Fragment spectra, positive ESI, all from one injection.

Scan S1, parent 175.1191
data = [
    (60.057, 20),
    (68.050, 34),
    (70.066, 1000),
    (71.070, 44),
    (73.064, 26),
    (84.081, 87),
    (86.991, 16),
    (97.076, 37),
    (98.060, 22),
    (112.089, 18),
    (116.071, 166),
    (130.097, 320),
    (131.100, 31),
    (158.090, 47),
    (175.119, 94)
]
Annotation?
Fragments: 130.097 C5H12N3O+, 116.071 C5H10NO2+, 84.081 C5H10N+, 70.066 C4H8N+. Ion formula C6H15N4O2+; adduct and structure open. Confidence 1.00. Elutes at 0.2 min.

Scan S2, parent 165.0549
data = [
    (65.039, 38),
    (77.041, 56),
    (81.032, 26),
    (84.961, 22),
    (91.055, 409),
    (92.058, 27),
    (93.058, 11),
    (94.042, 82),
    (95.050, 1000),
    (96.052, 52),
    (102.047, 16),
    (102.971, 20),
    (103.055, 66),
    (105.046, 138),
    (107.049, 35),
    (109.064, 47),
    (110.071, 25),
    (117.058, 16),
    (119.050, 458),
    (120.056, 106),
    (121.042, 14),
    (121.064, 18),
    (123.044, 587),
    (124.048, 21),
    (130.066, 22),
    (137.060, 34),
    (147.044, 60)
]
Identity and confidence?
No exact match. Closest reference: Tropic acid, O=C(O)C(CO)c1ccccc1 ([M+H-H2O]+ 149.0597), shifted by +15.9949 (+O). That gives C9H9O3+. Suggests an extra oxygen (hydroxylated or oxidized form). Treat the relationship as a lead only. Elutes at 0.3 min.

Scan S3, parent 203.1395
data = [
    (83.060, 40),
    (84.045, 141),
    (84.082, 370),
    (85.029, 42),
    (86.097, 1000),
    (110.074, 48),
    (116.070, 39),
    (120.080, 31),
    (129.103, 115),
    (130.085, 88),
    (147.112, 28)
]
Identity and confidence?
Likely formula C9H18N2O3 ([M+H]+, ion C9H19N2O3+). Confidence 0.95. Elutes at 0.4 min.
Possible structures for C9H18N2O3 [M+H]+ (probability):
  0.13 Ala-Ile, CCC(C)C(NC(=O)C(C)N)C(=O)O
  0.04 Ala-Leu, CC(C)CC(NC(=O)C(C)N)C(=O)O
  0.83 something else

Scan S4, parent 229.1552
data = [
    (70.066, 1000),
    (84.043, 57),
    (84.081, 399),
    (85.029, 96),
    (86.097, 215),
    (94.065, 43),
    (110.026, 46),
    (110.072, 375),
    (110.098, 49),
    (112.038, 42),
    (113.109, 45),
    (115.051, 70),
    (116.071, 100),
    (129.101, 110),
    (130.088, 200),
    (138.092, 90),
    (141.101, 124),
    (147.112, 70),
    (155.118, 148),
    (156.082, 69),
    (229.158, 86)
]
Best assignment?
Fragment formulas: 155.118 C8H15N2O+, 86.097 C5H12N+, 84.081 C5H10N+, 70.066 C4H8N+. Likely formula C11H20N2O3 ([M+H]+, ion C11H21N2O3+). Confidence 0.94. Elutes at 0.7 min.

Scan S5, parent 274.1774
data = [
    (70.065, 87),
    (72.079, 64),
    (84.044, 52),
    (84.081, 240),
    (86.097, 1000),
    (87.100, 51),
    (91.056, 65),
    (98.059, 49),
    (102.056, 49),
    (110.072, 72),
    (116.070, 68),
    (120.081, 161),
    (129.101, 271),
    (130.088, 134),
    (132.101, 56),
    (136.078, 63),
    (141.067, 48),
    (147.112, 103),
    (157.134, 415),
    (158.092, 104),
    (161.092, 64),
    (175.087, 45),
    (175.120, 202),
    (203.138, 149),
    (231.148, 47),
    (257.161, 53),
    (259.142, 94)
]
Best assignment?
Likely formula C12H23N3O4 ([M+H]+, ion C12H24N3O4+). Class: Polypeptides. Confidence 0.96. Elutes at 0.7 min.
Possible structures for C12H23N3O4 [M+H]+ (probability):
  0.15 Ile-Ala-Ala, CCC(C)C(N)C(=O)NC(C)C(=O)NC(C)C(=O)O
  0.11 Leu-Ala-Ala, CC(C)CC(N)C(=O)NC(C)C(=O)NC(C)C(=O)O
  0.74 something else

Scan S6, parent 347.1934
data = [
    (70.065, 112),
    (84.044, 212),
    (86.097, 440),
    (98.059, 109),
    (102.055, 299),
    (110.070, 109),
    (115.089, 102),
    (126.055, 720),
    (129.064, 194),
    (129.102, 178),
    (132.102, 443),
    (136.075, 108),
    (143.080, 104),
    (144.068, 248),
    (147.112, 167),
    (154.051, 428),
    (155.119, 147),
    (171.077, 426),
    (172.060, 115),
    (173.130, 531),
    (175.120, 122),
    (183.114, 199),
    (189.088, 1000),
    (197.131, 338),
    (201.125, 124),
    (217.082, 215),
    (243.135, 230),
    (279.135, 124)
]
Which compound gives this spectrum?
Peaks explained: 189.088 C7H13N2O4+, 132.102 C6H14NO2+, 126.055 C6H8NO2+. Likely formula C14H26N4O6 ([M+H]+, ion C14H27N4O6+). Confidence 0.92. Elutes at 0.8 min.

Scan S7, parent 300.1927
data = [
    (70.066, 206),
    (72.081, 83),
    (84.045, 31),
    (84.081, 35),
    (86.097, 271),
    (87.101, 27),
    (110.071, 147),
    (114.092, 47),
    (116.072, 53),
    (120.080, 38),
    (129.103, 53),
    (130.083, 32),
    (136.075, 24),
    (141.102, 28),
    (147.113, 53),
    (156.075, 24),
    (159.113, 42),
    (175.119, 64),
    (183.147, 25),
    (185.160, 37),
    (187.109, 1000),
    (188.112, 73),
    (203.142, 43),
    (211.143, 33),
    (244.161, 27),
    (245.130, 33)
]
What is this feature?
Peaks explained: 187.109 C8H15N2O3+, 86.097 C5H12N+, 70.066 C4H8N+. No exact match. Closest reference: Leucylproline, CC(C)CC(N)C(=O)N1CCCC1C(=O)O ([M+H]+ 229.1547), shifted by +71.0371 (+C3H5NO). Formula C14H25N3O4, [M+H]+. The link is tentative. Elutes at 1.0 min.

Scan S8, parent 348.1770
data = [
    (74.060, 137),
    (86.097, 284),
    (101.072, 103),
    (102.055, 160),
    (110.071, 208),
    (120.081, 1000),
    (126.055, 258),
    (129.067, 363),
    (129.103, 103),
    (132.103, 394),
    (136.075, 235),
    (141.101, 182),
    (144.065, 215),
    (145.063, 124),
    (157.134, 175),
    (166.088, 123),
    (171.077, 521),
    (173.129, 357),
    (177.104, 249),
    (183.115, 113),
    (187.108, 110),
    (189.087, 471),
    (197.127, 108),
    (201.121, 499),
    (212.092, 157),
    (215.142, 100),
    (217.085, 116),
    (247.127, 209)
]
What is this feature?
Assigned ions: 189.087 C7H13N2O4+, 171.077 C7H11N2O3+, 132.103 C6H14NO2+. Likely formula C14H25N3O7 ([M+H]+, ion C14H26N3O7+). Confidence 0.94. Elutes at 1.1 min.

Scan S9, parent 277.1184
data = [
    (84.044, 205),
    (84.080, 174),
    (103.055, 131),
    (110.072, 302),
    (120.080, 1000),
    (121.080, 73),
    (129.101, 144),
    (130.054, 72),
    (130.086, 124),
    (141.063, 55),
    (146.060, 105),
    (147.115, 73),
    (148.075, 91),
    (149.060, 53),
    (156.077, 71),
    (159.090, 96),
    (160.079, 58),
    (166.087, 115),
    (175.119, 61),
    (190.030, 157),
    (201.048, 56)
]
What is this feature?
Ion formula C14H17N2O4+; adduct and structure open. Confidence 0.93. Elutes at 1.1 min.

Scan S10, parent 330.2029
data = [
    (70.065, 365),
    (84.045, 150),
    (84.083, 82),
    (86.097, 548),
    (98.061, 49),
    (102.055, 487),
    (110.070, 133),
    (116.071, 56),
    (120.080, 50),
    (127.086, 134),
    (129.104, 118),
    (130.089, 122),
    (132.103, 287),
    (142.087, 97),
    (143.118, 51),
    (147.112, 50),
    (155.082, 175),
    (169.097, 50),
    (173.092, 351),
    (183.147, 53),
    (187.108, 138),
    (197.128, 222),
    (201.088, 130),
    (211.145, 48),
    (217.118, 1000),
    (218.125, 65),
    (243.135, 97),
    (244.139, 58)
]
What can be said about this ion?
Peaks explained: 217.118 C9H17N2O4+, 86.097 C5H12N+. Likely formula C15H27N3O5 ([M+H]+, ion C15H28N3O5+). Confidence 0.96. Elutes at 1.2 min.
Possible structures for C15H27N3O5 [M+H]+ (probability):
  0.08 Ile-Pro-Thr, CCC(C)C(N)C(=O)N1CCCC1C(=O)NC(C(=O)O)C(C)O
  0.04 Leu-Thr-Pro, CC(C)CC(N)C(=O)NC(C(=O)N1CCCC1C(=O)O)C(C)O
  0.88 something else

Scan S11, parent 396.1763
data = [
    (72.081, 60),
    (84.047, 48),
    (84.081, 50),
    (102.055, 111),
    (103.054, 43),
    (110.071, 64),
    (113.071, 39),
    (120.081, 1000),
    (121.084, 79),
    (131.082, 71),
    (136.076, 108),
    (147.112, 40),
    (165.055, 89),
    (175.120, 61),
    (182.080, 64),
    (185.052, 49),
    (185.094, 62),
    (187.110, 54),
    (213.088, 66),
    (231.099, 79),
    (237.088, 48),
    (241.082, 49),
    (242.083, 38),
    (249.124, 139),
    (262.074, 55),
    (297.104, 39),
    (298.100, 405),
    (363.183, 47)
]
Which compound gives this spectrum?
Likely formula C18H25N3O7 ([M+H]+, ion C18H26N3O7+). Confidence 0.93. Elutes at 1.4 min.
Possible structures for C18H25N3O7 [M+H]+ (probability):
  0.06 Phe-Glu-Thr, CC(O)C(NC(=O)C(CCC(=O)O)NC(=O)C(N)Cc1ccccc1)C(=O)O
  0.05 Glu-Phe-Thr, CC(O)C(NC(=O)C(Cc1ccccc1)NC(=O)C(N)CCC(=O)O)C(=O)O
  0.89 something else

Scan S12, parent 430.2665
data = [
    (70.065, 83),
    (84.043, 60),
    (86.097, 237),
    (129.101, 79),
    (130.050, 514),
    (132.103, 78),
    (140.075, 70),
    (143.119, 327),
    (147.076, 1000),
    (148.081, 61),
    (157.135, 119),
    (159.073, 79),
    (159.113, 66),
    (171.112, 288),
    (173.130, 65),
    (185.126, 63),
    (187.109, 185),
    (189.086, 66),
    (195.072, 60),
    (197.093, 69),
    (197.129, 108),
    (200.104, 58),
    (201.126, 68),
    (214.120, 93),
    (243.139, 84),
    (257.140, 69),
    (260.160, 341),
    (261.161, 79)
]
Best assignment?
Likely formula C19H35N5O6 ([M+H]+, ion C19H36N5O6+). Class: Polypeptides. Confidence 0.94. Elutes at 1.5 min.
Possible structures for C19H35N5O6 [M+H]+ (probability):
  0.09 CC(C)CC(NC(=O)C(NC(=O)C(C)N)C(C)C)C(=O)NC(CCC(N)=O)C(=O)O (in silico)
  0.03 CCC(C)C(NC(=O)C(NC(=O)C(C)N)C(C)C)C(=O)NC(CCC(N)=O)C(=O)O (in silico)
  0.88 something else

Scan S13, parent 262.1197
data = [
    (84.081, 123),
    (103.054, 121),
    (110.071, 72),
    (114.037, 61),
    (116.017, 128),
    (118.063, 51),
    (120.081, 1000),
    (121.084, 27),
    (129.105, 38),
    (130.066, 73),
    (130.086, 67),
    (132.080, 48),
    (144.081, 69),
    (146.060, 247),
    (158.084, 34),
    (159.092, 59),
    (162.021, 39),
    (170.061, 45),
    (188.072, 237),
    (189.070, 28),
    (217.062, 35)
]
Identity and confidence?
Peaks explained: 146.060 C9H8NO+, 84.081 C5H10N+. Likely formula C13H15N3O3 ([M+H]+, ion C13H16N3O3+). Class: Carboxylic acids and derivatives. Confidence 0.94. Elutes at 2.0 min.
Possible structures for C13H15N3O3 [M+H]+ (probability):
  0.36 Glycyl-tryptophan, NCC(=O)NC(Cc1c[nH]c2ccccc12)C(=O)O
  0.64 something else

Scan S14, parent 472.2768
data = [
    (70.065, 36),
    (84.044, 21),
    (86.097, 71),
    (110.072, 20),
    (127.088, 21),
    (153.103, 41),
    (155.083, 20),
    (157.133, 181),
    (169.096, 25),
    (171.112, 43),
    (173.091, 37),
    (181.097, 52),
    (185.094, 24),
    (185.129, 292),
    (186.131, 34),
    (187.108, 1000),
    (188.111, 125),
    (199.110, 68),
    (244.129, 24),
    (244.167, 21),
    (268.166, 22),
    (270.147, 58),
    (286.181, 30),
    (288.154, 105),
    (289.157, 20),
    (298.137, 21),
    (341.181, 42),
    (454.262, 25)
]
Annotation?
Likely formula C21H37N5O7 ([M+H]+, ion C21H38N5O7+). Class: Polypeptides. Confidence 0.93. Elutes at 2.1 min.
Possible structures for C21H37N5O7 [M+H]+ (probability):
  0.08 CC(C)CC(N)C(=O)NC(C)C(=O)NC(C(=O)N1CCCC1C(=O)NC(C)C(=O)O)C(C)O (in silico)
  0.03 CCC(C)C(N)C(=O)NC(C)C(=O)NC(C(=O)N1CCCC1C(=O)NC(C)C(=O)O)C(C)O (in silico)
  0.89 something else

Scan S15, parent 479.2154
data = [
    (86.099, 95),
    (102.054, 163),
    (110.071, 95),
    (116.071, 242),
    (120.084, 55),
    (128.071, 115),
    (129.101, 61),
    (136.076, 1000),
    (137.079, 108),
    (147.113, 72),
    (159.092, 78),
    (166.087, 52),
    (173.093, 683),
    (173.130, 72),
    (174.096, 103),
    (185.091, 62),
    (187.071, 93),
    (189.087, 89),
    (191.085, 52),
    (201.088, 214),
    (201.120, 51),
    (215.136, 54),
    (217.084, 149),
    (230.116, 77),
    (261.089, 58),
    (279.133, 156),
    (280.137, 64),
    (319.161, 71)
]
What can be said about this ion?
Peaks explained: 279.133 C14H19N2O4+, 201.088 C8H13N2O4+, 173.093 C7H13N2O3+, 128.071 C6H10NO2+, 116.071 C5H10NO2+, 102.054 C4H8NO2+. Likely formula C22H30N4O8 ([M+H]+, ion C22H31N4O8+). Confidence 0.92. Elutes at 2.4 min.

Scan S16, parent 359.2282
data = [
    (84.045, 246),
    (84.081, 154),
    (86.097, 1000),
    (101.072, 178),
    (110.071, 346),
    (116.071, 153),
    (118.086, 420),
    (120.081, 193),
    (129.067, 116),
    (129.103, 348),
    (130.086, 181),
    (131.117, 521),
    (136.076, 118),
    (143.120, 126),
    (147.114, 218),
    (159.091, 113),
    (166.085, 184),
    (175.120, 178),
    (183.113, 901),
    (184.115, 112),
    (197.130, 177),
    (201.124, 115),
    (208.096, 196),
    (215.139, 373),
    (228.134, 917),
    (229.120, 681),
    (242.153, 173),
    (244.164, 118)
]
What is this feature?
Likely formula C16H30N4O5 ([M+H]+, ion C16H31N4O5+). Confidence 0.97. Elutes at 2.7 min.
Possible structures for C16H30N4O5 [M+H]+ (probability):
  0.19 Ile-Gln-Val, CCC(C)C(N)C(=O)NC(CCC(N)=O)C(=O)NC(C(=O)O)C(C)C
  0.09 Leu-Gln-Val, CC(C)CC(N)C(=O)NC(CCC(N)=O)C(=O)NC(C(=O)O)C(C)C
  0.72 something else

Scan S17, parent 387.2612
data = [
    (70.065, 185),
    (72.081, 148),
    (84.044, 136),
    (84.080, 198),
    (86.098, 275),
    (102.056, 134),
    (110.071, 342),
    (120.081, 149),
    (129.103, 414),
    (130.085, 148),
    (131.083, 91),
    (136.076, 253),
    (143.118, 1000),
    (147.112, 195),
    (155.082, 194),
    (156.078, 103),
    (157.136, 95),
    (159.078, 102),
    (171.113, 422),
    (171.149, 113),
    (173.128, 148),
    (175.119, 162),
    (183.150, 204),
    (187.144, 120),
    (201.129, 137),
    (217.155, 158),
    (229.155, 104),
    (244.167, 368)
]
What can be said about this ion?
Fragment formulas: 183.150 C10H19N2O+, 171.113 C8H15N2O2+, 143.118 C7H15N2O+, 110.071 C5H8N3+. Likely formula C18H34N4O5 ([M+H]+, ion C18H35N4O5+). Confidence 0.93. Elutes at 2.8 min.
Possible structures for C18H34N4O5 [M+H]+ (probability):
  0.04 CC(N)C(=O)NC(C(=O)NC(C(=O)NC(C(=O)O)C(C)C)C(C)C)C(C)C (in silico)
  0.03 CCC(C)C(NC(=O)CN)C(=O)NC(C(=O)NC(C(=O)O)C(C)C)C(C)C (in silico)
  0.03 CC(C)CC(NC(=O)CN)C(=O)NC(C(=O)NC(C(=O)O)C(C)C)C(C)C (in silico)
  0.90 something else

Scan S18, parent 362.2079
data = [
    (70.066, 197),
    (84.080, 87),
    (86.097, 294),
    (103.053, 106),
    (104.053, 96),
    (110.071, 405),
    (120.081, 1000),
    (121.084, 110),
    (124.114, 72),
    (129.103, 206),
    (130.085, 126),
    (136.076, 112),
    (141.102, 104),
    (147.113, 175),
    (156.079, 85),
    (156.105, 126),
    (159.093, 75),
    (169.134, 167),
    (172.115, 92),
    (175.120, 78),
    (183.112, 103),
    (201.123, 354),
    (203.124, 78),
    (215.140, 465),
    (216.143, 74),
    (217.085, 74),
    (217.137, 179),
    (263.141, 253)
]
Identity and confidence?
Ion formula C19H28N3O4+; adduct and structure open. Another ion of the same compound would help confirm this. Confidence 0.92. Elutes at 3.3 min.

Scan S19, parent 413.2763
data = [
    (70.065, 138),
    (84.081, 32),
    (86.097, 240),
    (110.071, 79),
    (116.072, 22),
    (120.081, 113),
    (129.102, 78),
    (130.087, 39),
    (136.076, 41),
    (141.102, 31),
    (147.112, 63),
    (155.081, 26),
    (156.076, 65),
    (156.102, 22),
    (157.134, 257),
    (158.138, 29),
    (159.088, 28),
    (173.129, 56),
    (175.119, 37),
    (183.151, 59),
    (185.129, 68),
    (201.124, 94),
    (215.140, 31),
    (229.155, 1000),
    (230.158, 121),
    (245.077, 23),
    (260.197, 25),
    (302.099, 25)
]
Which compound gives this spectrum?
Likely formula C20H36N4O5 ([M+H]+, ion C20H37N4O5+). Class: Polypeptides. Confidence 0.94. Elutes at 3.6 min.

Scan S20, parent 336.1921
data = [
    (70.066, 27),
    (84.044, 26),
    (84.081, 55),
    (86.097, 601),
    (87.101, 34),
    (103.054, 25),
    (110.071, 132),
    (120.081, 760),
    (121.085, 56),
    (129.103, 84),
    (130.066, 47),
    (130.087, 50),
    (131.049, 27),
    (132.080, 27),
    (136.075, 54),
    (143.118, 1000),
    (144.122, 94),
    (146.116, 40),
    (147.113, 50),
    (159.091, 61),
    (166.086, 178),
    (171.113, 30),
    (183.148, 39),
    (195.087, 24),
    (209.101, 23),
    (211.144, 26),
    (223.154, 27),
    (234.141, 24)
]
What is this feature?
Fragments: 143.118 C7H15N2O+, 86.097 C5H12N+. Likely formula C17H25N3O4 ([M+H]+, ion C17H26N3O4+). Confidence 0.94. Elutes at 3.6 min.
Possible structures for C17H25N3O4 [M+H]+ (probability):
  0.19 Gly-Leu-Phe, CC(C)CC(NC(=O)CN)C(=O)NC(Cc1ccccc1)C(=O)O
  0.05 Leu-Gly-Phe, CC(C)CC(N)C(=O)NCC(=O)NC(Cc1ccccc1)C(=O)O
  0.04 Val-Ala-Phe, CC(NC(=O)C(N)C(C)C)C(=O)NC(Cc1ccccc1)C(=O)O
  0.72 something else

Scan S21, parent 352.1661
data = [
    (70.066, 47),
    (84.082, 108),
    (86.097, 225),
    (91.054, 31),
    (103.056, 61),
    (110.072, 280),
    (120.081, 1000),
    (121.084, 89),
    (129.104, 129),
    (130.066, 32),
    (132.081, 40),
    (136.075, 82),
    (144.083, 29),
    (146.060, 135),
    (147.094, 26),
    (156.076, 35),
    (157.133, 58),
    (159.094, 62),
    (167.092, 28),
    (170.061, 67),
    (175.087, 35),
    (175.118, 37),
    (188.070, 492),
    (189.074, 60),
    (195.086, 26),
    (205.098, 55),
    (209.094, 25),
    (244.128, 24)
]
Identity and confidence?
Fragment formulas: 188.070 C11H10NO2+, 110.072 C5H8N3+. [M+H]+ of C20H21N3O3. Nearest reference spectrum H-phe-trp-oh, NC(Cc1ccccc1)C(=O)NC(Cc1c[nH]c2ccccc12)C(=O)O; the fit is partial, so an isomer is as likely. Elutes at 3.7 min.

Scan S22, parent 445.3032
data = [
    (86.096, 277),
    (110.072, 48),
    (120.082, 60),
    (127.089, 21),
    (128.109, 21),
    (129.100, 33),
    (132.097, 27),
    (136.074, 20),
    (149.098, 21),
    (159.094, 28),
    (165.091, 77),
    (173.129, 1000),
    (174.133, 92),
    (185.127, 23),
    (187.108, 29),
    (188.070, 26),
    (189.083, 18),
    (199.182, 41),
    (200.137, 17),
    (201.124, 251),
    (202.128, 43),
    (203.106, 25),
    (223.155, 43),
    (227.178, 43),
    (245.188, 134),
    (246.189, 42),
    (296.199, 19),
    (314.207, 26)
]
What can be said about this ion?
Main product ions: 201.124 C9H17N2O3+, 173.129 C8H17N2O2+, 86.096 C5H12N+. Likely formula C21H40N4O6 ([M+H]+, ion C21H41N4O6+). Confidence 0.95. Elutes at 4.0 min.

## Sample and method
Source: Mus musculus
Acquired on: impact
Preparation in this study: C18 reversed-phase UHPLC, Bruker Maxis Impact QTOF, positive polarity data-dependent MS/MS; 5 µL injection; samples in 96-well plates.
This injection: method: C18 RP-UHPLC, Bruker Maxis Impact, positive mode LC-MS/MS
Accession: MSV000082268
